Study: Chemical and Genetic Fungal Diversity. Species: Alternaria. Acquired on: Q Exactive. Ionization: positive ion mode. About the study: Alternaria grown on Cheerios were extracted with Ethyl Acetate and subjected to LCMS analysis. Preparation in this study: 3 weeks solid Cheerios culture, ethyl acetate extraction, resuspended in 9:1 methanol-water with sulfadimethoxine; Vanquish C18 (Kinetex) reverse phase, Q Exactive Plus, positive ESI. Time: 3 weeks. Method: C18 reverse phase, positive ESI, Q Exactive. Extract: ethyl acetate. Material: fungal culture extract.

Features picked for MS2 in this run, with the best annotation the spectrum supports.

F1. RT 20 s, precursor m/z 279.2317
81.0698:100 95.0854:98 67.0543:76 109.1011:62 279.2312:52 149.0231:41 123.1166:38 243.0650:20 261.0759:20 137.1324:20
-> The ion is C18H31O2+.
Assigned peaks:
- 67.0543 C5H7+
- 81.0698 C6H9+
- 95.0854 C7H11+
- 109.1011 C8H13+
- 123.1166 C9H15+
- 137.1324 C10H17+
- 279.2312 C18H31O2+ (precursor)

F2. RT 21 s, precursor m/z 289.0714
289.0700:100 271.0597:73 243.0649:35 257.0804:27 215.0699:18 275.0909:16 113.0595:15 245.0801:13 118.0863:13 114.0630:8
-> Ion C15H13O6+, likely [M+H]+ of C15H12O6; structure open.
Candidates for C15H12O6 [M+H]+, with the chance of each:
- Dehydroaltenusin, COc1cc(O)c2c(c1)C1=CC(=O)C(O)=CC1(C)OC2=O: 20%
- Alterlactone, COc1cc(O)c2c(c1)-c1cc(O)c(O)cc1COC2=O: 8%
- COc1cc(O)c2c(c1)C1(C=C(O)C(=O)C=C1C)OC2=O: 5%
- not listed: 67%
Assigned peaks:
- 215.0699 C13H11O3+
- 243.0649 C14H11O4+
- 245.0801 C14H13O4+
- 271.0597 C15H11O5+
- 289.0700 C15H13O6+ (precursor)

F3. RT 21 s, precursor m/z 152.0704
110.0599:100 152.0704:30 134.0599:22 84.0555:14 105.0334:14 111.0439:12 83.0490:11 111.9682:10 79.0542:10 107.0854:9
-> The ion is C8H10NO2+.
Assigned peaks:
- 79.0542 C6H7+
- 83.0490 C5H7O+
- 105.0334 C7H5O+
- 110.0599 C6H8NO+
- 111.0439 C6H7O2+
- 134.0599 C8H8NO+
- 152.0704 C8H10NO2+ (precursor)
